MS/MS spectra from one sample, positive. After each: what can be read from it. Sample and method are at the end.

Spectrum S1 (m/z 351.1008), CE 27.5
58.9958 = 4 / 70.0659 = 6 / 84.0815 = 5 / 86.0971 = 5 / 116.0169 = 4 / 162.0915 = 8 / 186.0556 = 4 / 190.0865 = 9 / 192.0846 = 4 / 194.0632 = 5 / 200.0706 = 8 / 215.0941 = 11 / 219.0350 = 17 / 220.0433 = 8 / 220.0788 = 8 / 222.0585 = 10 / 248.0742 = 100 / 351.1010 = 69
Ion C16H19N2O5S+, likely [M+H]+ of C16H18N2O5S; structure open. Class: Carboxylic acids and derivatives. (p = 0.82).
Fragment ions: 70.0659 C4H8N+ | 84.0815 C5H10N+ | 86.0971 C5H12N+ | 162.0915 C10H12NO+ | 190.0865 C11H12NO2+ | 192.0846 C11H14NS+ | 194.0632 C10H12NOS+ | 200.0706 C12H10NO2+ | 215.0941 C13H13NO2+• | 219.0350 C11H9NO2S+• | 220.0433 C11H10NO2S+ | 220.0788 C12H14NOS+ | 222.0585 C11H12NO2S+ | 248.0742 C13H14NO2S+ | 351.1010 C16H19N2O5S+ (precursor)

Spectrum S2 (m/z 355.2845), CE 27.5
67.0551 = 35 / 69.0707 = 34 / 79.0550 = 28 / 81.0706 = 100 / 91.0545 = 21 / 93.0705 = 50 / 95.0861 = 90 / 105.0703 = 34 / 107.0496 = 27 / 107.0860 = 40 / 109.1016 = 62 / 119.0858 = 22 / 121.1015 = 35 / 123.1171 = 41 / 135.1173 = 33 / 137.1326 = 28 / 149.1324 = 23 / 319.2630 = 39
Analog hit: FA 20:2 | [M+H]+ | delta +46.0055 | +CH2O2. That gives C21H38O4 ([M+H]+). The formula is firmer than the structure.
Fragment ions: 67.0551 C5H7+ | 79.0550 C6H7+ | 81.0706 C6H9+ | 91.0545 C7H7+ | 93.0705 C7H9+ | 95.0861 C7H11+ | 105.0703 C8H9+ | 107.0860 C8H11+ | 109.1016 C8H13+ | 119.0858 C9H11+ | 121.1015 C9H13+ | 123.1171 C9H15+ | 135.1173 C10H15+ | 137.1326 C10H17+ | 149.1324 C11H17+

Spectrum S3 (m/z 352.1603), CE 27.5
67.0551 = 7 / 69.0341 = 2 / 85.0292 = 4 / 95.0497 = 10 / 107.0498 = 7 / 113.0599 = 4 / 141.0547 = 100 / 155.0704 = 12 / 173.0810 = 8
Ion C14H26NO9+, likely [M+NH4]+ of C14H22O9; structure open. (p = 0.98).
Fragment ions: 67.0551 C5H7+ | 95.0497 C6H7O+ | 107.0498 C7H7O+ | 113.0599 C6H9O2+ | 141.0547 C7H9O3+ | 155.0704 C8H11O3+ | 173.0810 C8H13O4+

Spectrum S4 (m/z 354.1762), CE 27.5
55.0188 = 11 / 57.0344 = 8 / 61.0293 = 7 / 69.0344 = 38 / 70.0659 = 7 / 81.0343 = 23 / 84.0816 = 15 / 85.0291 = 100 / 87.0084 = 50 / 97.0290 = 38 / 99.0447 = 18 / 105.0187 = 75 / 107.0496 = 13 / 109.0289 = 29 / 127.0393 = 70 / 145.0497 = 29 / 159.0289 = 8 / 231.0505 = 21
Ion C14H28NO9+, likely [M+NH4]+ of C14H24O9; structure open. Class: Fatty Acyls. (p = 0.96).
Structure candidates for C14H24O9 [M+NH4]+, most likely first: CC(C)CCOC1OC(COC(=O)CC(=O)O)C(O)C(O)C1O (in silico): 7% | CCCCCOC1OC(COC(=O)CC(=O)O)C(O)C(O)C1O (in silico): 5% | none of these: 88%
Fragment ions: 55.0188 C3H3O+ | 57.0344 C3H5O+ | 61.0293 C2H5O2+ | 69.0344 C4H5O+ | 81.0343 C5H5O+ | 85.0291 C4H5O2+ | 87.0084 C3H3O3+ | 97.0290 C5H5O2+ | 99.0447 C5H7O2+ | 105.0187 C3H5O4+ | 107.0496 C7H7O+ | 109.0289 C6H5O2+ | 127.0393 C6H7O3+ | 145.0497 C6H9O4+ | 159.0289 C6H7O5+

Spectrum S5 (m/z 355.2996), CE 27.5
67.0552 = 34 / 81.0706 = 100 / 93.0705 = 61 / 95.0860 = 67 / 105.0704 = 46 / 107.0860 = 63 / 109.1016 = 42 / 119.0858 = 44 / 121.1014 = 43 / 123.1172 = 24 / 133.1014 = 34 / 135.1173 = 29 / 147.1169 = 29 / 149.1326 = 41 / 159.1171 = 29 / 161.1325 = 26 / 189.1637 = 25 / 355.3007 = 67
Composition C25H39O+; not identified further. (p = 0.99).
Fragment ions: 67.0552 C5H7+ | 81.0706 C6H9+ | 93.0705 C7H9+ | 95.0860 C7H11+ | 105.0704 C8H9+ | 107.0860 C8H11+ | 109.1016 C8H13+ | 119.0858 C9H11+ | 121.1014 C9H13+ | 123.1172 C9H15+ | 133.1014 C10H13+ | 135.1173 C10H15+ | 147.1169 C11H15+ | 149.1326 C11H17+ | 159.1171 C12H15+ | 161.1325 C12H17+ | 189.1637 C14H21+ | 355.3007 C25H39O+ (precursor)

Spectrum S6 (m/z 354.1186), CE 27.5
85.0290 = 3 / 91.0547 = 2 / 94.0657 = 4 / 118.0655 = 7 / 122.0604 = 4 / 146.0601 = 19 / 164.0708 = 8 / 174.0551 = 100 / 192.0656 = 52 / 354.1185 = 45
Composition C16H20NO8+; not identified further. (p = 1.00).
Fragment ions: 118.0655 C8H8N+ | 122.0604 C7H8NO+ | 146.0601 C9H8NO+ | 164.0708 C9H10NO2+ | 174.0551 C10H8NO2+ | 192.0656 C10H10NO3+ | 354.1185 C16H20NO8+ (precursor)

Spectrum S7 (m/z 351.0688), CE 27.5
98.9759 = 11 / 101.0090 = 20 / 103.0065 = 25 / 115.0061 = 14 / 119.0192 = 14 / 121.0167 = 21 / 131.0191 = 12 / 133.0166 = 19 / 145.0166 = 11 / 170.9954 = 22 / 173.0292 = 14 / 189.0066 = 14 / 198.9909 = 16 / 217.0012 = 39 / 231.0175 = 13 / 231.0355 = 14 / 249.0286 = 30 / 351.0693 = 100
Unknown.

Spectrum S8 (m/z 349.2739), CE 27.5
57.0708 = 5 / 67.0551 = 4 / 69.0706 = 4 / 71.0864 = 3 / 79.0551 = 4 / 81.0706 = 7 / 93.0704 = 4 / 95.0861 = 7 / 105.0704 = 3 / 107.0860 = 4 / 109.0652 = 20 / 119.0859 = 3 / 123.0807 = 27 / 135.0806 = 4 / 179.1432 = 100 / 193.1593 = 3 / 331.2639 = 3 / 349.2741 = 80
Composition C22H37O3+; not identified further. Class: Fatty Acyls. (p = 1.00).
Fragment ions: 57.0708 C4H9+ | 67.0551 C5H7+ | 79.0551 C6H7+ | 81.0706 C6H9+ | 95.0861 C7H11+ | 107.0860 C8H11+ | 109.0652 C7H9O+ | 123.0807 C8H11O+ | 135.0806 C9H11O+ | 179.1432 C12H19O+ | 349.2741 C22H37O3+ (precursor)

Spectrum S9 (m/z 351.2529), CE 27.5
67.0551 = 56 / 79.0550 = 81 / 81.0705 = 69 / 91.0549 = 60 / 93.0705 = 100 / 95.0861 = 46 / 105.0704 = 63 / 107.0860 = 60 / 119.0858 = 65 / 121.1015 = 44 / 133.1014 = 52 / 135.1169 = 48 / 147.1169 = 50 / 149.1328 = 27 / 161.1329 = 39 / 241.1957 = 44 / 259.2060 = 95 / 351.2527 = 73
Composition C21H35O4+; not identified further. (p = 1.00).
Fragment ions: 67.0551 C5H7+ | 79.0550 C6H7+ | 81.0705 C6H9+ | 91.0549 C7H7+ | 93.0705 C7H9+ | 95.0861 C7H11+ | 105.0704 C8H9+ | 107.0860 C8H11+ | 119.0858 C9H11+ | 121.1015 C9H13+ | 133.1014 C10H13+ | 135.1169 C10H15+ | 147.1169 C11H15+ | 149.1328 C11H17+ | 161.1329 C12H17+ | 241.1957 C18H25+ | 259.2060 C18H27O+ loss of C3H8O3 | 351.2527 C21H35O4+ (precursor)

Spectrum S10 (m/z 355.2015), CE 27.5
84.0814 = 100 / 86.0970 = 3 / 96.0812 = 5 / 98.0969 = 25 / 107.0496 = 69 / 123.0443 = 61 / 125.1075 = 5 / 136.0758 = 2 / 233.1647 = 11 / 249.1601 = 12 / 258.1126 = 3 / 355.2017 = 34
Composition C21H27N2O3+; not identified further. (p = 0.99).
Fragment ions: 84.0814 C5H10N+ | 96.0812 C6H10N+ | 98.0969 C6H12N+ | 107.0496 C7H7O+ | 123.0443 C7H7O2+ | 125.1075 C7H13N2+ | 233.1647 C14H21N2O+ | 249.1601 C14H21N2O2+ | 355.2017 C21H27N2O3+ (precursor)

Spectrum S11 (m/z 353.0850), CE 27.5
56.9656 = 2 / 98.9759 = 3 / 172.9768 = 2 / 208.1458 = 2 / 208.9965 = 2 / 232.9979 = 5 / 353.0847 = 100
Unassigned.

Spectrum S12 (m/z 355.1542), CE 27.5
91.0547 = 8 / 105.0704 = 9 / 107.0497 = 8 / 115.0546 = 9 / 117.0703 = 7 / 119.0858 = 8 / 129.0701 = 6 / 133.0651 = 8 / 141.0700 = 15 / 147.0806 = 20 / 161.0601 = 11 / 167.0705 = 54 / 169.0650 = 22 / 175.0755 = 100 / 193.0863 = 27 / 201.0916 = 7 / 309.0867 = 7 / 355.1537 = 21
Composition C21H23O5+; not identified further. (p = 0.99).
Fragment ions: 91.0547 C7H7+ | 105.0704 C8H9+ | 107.0497 C7H7O+ | 115.0546 C9H7+ | 117.0703 C9H9+ | 119.0858 C9H11+ | 129.0701 C10H9+ | 133.0651 C9H9O+ | 141.0700 C11H9+ | 147.0806 C10H11O+ | 161.0601 C10H9O2+ | 167.0705 C9H11O3+ | 169.0650 C12H9O+ | 175.0755 C11H11O2+ | 193.0863 C11H13O3+ | 201.0916 C13H13O2+ | 355.1537 C21H23O5+ (precursor)

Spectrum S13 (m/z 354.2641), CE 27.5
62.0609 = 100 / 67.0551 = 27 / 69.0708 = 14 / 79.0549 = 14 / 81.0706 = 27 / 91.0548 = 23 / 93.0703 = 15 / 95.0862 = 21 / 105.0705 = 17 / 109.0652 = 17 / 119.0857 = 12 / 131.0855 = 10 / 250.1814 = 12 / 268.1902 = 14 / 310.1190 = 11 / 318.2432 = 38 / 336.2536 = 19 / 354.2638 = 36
Composition C20H36NO4+; not identified further. (p = 1.00).
Fragment ions: 62.0609 C2H8NO+ | 67.0551 C5H7+ | 69.0708 C5H9+ | 79.0549 C6H7+ | 81.0706 C6H9+ | 91.0548 C7H7+ | 93.0703 C7H9+ | 95.0862 C7H11+ | 105.0705 C8H9+ | 109.0652 C7H9O+ | 119.0857 C9H11+ | 131.0855 C10H11+ | 250.1814 C15H24NO2+ | 318.2432 C20H32NO2+ loss of 2 H2O | 336.2536 C20H34NO3+ loss of H2O | 354.2638 C20H36NO4+ (precursor)

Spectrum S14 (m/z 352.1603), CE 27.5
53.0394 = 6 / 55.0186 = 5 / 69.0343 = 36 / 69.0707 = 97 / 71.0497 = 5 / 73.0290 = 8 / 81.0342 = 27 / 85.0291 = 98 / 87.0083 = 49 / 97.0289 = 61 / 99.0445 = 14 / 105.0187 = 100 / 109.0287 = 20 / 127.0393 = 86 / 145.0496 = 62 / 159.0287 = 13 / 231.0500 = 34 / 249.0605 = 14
Ion C14H26NO9+, likely [M+NH4]+ of C14H22O9; structure open. (p = 0.99).
Structure candidates for C14H22O9 [M+NH4]+, most likely first: CC(C)=CCOC1OC(COC(=O)CC(=O)O)C(O)C(O)C1O (in silico): 10% | C=CC(C)(C)OC1OC(COC(=O)CC(=O)O)C(O)C(O)C1O (in silico): 4% | none of these: 86%
Fragment ions: 53.0394 C4H5+ | 55.0186 C3H3O+ | 69.0343 C4H5O+ | 69.0707 C5H9+ | 71.0497 C4H7O+ | 73.0290 C3H5O2+ | 81.0342 C5H5O+ | 85.0291 C4H5O2+ | 87.0083 C3H3O3+ | 97.0289 C5H5O2+ | 99.0445 C5H7O2+ | 105.0187 C3H5O4+ | 109.0287 C6H5O2+ | 127.0393 C6H7O3+ | 145.0496 C6H9O4+ | 159.0287 C6H7O5+ | 249.0605 C9H13O8+

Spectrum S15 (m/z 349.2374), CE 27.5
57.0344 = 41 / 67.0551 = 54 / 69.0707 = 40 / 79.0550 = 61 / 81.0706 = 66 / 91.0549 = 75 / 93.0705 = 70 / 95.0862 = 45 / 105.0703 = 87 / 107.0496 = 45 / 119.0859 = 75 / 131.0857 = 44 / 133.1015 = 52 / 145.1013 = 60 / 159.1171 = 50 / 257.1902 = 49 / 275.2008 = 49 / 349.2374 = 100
Composition C21H33O4+; not identified further. (p = 1.00).
Fragment ions: 57.0344 C3H5O+ | 67.0551 C5H7+ | 69.0707 C5H9+ | 79.0550 C6H7+ | 81.0706 C6H9+ | 91.0549 C7H7+ | 93.0705 C7H9+ | 95.0862 C7H11+ | 105.0703 C8H9+ | 107.0496 C7H7O+ | 119.0859 C9H11+ | 131.0857 C10H11+ | 133.1015 C10H13+ | 145.1013 C11H13+ | 159.1171 C12H15+ | 257.1902 C18H25O+ loss of C3H8O3 | 275.2008 C18H27O2+ loss of C3H6O2 | 349.2374 C21H33O4+ (precursor)

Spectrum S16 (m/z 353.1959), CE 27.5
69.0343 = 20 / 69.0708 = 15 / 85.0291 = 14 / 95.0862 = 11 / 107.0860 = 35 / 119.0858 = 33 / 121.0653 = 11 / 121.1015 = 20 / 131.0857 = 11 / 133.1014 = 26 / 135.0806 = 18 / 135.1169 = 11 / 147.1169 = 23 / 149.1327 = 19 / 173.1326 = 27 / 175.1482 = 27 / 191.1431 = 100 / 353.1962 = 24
Composition C19H29O6+; not identified further. (p = 0.99).
Fragment ions: 69.0343 C4H5O+ | 69.0708 C5H9+ | 85.0291 C4H5O2+ | 95.0862 C7H11+ | 107.0860 C8H11+ | 119.0858 C9H11+ | 121.0653 C8H9O+ | 121.1015 C9H13+ | 131.0857 C10H11+ | 133.1014 C10H13+ | 135.0806 C9H11O+ | 135.1169 C10H15+ | 147.1169 C11H15+ | 149.1327 C11H17+ | 173.1326 C13H17+ | 175.1482 C13H19+ | 191.1431 C13H19O+ | 353.1962 C19H29O6+ (precursor)

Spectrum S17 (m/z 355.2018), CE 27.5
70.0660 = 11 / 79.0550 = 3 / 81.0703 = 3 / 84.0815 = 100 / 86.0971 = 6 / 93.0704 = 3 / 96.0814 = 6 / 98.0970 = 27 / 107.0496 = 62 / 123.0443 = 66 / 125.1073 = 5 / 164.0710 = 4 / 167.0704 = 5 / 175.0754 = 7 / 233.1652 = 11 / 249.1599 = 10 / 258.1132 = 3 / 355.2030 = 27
Composition C21H27N2O3+; not identified further. (p = 0.99).
Fragment ions: 70.0660 C4H8N+ | 84.0815 C5H10N+ | 86.0971 C5H12N+ | 96.0814 C6H10N+ | 98.0970 C6H12N+ | 107.0496 C7H7O+ | 123.0443 C7H7O2+ | 125.1073 C7H13N2+ | 164.0710 C9H10NO2+ | 167.0704 C9H11O3+ | 175.0754 C11H11O2+ | 233.1652 C14H21N2O+ | 249.1599 C14H21N2O2+ | 355.2030 C21H27N2O3+ (precursor)

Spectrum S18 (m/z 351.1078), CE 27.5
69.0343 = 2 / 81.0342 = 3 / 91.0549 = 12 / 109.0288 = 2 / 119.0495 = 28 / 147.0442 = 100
Composition C17H19O8+; not identified further. (p = 1.00).
Fragment ions: 91.0549 C7H7+ | 119.0495 C8H7O+ | 147.0442 C9H7O2+

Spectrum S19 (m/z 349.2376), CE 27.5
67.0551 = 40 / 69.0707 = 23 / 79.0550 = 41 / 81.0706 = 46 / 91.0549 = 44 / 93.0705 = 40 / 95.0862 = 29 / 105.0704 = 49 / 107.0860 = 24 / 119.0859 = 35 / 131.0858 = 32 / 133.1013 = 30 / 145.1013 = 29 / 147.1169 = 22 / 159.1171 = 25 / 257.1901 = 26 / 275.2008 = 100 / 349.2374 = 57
Composition C21H33O4+; not identified further. (p = 1.00).
Structure candidates for C21H34O5 [M+H-H2O]+, most likely first: CCC=CCC1C(=O)C=CC1CCCCCCCC(=O)OCC(O)CO: 38% | none of these: 62%
Fragment ions: 67.0551 C5H7+ | 69.0707 C5H9+ | 79.0550 C6H7+ | 81.0706 C6H9+ | 91.0549 C7H7+ | 93.0705 C7H9+ | 95.0862 C7H11+ | 105.0704 C8H9+ | 107.0860 C8H11+ | 119.0859 C9H11+ | 131.0858 C10H11+ | 133.1013 C10H13+ | 145.1013 C11H13+ | 147.1169 C11H15+ | 159.1171 C12H15+ | 257.1901 C18H25O+ loss of C3H8O3 | 275.2008 C18H27O2+ loss of C3H6O2 | 349.2374 C21H33O4+ (precursor)

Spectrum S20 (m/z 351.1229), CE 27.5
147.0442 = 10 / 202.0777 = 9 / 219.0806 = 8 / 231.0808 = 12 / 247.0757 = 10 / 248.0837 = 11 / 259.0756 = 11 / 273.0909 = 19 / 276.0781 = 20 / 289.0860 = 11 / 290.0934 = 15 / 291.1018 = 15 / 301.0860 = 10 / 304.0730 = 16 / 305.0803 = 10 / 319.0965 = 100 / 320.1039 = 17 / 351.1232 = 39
Composition C21H19O5+; not identified further. (p = 1.00).
Fragment ions: 147.0442 C9H7O2+ | 219.0806 C16H11O+ | 231.0808 C17H11O+ | 247.0757 C17H11O2+ | 248.0837 C17H12O2+• | 259.0756 C18H11O2+ loss of C3H8O3 | 273.0909 C19H13O2+ loss of C2H6O3 | 276.0781 C18H12O3+• | 289.0860 C19H13O3+ loss of C2H6O2 | 291.1018 C19H15O3+ loss of C2H4O2 | 301.0860 C20H13O3+ loss of CH6O2 | 319.0965 C20H15O4+ loss of CH4O | 351.1232 C21H19O5+ (precursor)

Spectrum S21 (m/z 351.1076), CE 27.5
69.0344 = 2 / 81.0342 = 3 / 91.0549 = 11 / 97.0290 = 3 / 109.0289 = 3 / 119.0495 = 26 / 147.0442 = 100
Composition C17H19O8+; not identified further. Class: Cinnamic acids and derivatives. (p = 1.00).
Fragment ions: 91.0549 C7H7+ | 119.0495 C8H7O+ | 147.0442 C9H7O2+

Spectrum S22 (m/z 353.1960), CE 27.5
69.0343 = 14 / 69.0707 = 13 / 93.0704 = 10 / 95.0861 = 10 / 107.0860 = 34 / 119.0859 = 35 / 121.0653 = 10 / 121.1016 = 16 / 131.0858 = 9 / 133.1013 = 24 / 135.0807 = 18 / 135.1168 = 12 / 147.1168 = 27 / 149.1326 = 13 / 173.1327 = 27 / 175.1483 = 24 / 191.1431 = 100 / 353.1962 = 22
Composition C19H29O6+; not identified further. (p = 0.99).
Fragment ions: 69.0343 C4H5O+ | 69.0707 C5H9+ | 93.0704 C7H9+ | 95.0861 C7H11+ | 107.0860 C8H11+ | 119.0859 C9H11+ | 121.0653 C8H9O+ | 121.1016 C9H13+ | 131.0858 C10H11+ | 133.1013 C10H13+ | 135.0807 C9H11O+ | 135.1168 C10H15+ | 147.1168 C11H15+ | 149.1326 C11H17+ | 173.1327 C13H17+ | 175.1483 C13H19+ | 191.1431 C13H19O+ | 353.1962 C19H29O6+ (precursor)

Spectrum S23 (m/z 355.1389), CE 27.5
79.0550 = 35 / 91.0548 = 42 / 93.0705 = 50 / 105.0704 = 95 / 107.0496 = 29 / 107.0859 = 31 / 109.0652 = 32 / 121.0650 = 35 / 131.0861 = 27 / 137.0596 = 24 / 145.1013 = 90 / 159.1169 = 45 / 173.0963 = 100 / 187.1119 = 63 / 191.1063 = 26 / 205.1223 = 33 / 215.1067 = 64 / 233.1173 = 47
Ion C17H23O8+, likely [M+H]+ of C17H22O8; structure open. (p = 0.96).
Fragment ions: 79.0550 C6H7+ | 91.0548 C7H7+ | 93.0705 C7H9+ | 105.0704 C8H9+ | 107.0496 C7H7O+ | 107.0859 C8H11+ | 109.0652 C7H9O+ | 121.0650 C8H9O+ | 131.0861 C10H11+ | 137.0596 C8H9O2+ | 145.1013 C11H13+ | 159.1169 C12H15+ | 173.0963 C12H13O+ | 187.1119 C13H15O+ | 191.1063 C12H15O2+ | 205.1223 C13H17O2+ | 215.1067 C14H15O2+ | 233.1173 C14H17O3+

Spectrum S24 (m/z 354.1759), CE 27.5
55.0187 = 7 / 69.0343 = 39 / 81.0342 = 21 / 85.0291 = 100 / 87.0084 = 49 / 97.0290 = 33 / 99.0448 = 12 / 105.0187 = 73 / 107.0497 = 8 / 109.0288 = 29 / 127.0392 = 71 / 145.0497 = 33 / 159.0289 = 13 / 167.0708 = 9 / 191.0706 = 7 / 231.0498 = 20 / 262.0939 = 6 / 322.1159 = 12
Ion C14H28NO9+, likely [M+NH4]+ of C14H24O9; structure open. Class: Fatty Acyls. (p = 0.97).
Structure candidates for C14H24O9 [M+NH4]+, most likely first: CC(C)CCOC1OC(COC(=O)CC(=O)O)C(O)C(O)C1O (in silico): 7% | CCCCCOC1OC(COC(=O)CC(=O)O)C(O)C(O)C1O (in silico): 5% | none of these: 88%
Fragment ions: 55.0187 C3H3O+ | 69.0343 C4H5O+ | 81.0342 C5H5O+ | 85.0291 C4H5O2+ | 87.0084 C3H3O3+ | 97.0290 C5H5O2+ | 99.0448 C5H7O2+ | 105.0187 C3H5O4+ | 107.0497 C7H7O+ | 109.0288 C6H5O2+ | 127.0392 C6H7O3+ | 145.0497 C6H9O4+ | 159.0289 C6H7O5+ | 167.0708 C9H11O3+ | 191.0706 C11H11O3+

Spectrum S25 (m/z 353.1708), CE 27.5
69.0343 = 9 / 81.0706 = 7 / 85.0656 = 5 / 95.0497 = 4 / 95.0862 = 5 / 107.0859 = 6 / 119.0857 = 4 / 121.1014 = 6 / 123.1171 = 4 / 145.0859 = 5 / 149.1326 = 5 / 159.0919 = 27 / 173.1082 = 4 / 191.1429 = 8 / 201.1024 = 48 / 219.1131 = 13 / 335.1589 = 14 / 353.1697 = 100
Unknown.

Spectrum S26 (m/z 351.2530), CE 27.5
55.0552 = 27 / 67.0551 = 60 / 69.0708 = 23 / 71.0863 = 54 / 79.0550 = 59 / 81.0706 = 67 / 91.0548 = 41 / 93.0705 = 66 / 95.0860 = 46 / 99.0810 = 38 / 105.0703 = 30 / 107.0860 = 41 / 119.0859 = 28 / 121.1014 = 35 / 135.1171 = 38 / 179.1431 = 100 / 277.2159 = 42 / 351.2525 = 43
Composition C21H35O4+; not identified further. (p = 1.00).
Fragment ions: 55.0552 C4H7+ | 67.0551 C5H7+ | 69.0708 C5H9+ | 71.0863 C5H11+ | 79.0550 C6H7+ | 81.0706 C6H9+ | 91.0548 C7H7+ | 93.0705 C7H9+ | 95.0860 C7H11+ | 99.0810 C6H11O+ | 105.0703 C8H9+ | 107.0860 C8H11+ | 119.0859 C9H11+ | 121.1014 C9H13+ | 135.1171 C10H15+ | 179.1431 C12H19O+ | 351.2525 C21H35O4+ (precursor)

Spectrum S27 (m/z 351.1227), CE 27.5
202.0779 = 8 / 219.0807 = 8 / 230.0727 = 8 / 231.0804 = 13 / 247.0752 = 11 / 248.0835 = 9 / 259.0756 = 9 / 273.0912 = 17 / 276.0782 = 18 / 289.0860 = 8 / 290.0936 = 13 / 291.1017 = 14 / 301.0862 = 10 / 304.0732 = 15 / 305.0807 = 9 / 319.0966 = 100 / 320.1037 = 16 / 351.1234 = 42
Composition C21H19O5+; not identified further. (p = 1.00).
Fragment ions: 219.0807 C16H11O+ | 231.0804 C17H11O+ | 247.0752 C17H11O2+ | 259.0756 C18H11O2+ loss of C3H8O3 | 273.0912 C19H13O2+ loss of C2H6O3 | 276.0782 C18H12O3+• | 289.0860 C19H13O3+ loss of C2H6O2 | 291.1017 C19H15O3+ loss of C2H4O2 | 301.0862 C20H13O3+ loss of CH6O2 | 304.0732 C19H12O4+• | 319.0966 C20H15O4+ loss of CH4O | 351.1234 C21H19O5+ (precursor)

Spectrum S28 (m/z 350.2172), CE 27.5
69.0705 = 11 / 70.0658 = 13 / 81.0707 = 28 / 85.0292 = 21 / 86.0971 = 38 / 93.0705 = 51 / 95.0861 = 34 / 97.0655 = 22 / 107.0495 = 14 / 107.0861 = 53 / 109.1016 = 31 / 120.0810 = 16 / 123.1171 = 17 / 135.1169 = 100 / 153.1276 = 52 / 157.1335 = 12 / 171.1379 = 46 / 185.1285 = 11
Composition C16H32NO7+; not identified further. (p = 1.00).
Fragment ions: 69.0705 C5H9+ | 81.0707 C6H9+ | 85.0292 C4H5O2+ | 93.0705 C7H9+ | 95.0861 C7H11+ | 97.0655 C6H9O+ | 107.0495 C7H7O+ | 107.0861 C8H11+ | 109.1016 C8H13+ | 123.1171 C9H15+ | 135.1169 C10H15+ | 153.1276 C10H17O+ | 171.1379 C10H19O2+

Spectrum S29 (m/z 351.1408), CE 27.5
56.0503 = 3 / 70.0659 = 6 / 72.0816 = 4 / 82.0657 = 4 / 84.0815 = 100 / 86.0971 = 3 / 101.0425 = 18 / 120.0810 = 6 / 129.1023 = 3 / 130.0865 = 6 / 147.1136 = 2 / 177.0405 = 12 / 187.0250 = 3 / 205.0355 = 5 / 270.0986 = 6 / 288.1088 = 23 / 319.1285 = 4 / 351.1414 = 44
Ion C14H27N2O4S2+, likely [M+H]+ of C14H26N2O4S2; structure open. (p = 0.90).
Fragment ions: 70.0659 C4H8N+ | 84.0815 C5H10N+ | 101.0425 C5H9S+ | 120.0810 C8H10N+ | 130.0865 C6H12NO2+ | 177.0405 C7H13OS2+ | 205.0355 C8H13O2S2+ | 270.0986 C13H20NOS2+ loss of CH7NO3 | 288.1088 C13H22NO2S2+ loss of CH5NO2 | 351.1414 C14H27N2O4S2+ (precursor)

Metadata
Source given for the study: Bletilla striata
Mass spectrometer: Q Exactive
Title: Reference metabolome of Bletilla striata, several tissues, redundant spectra removed
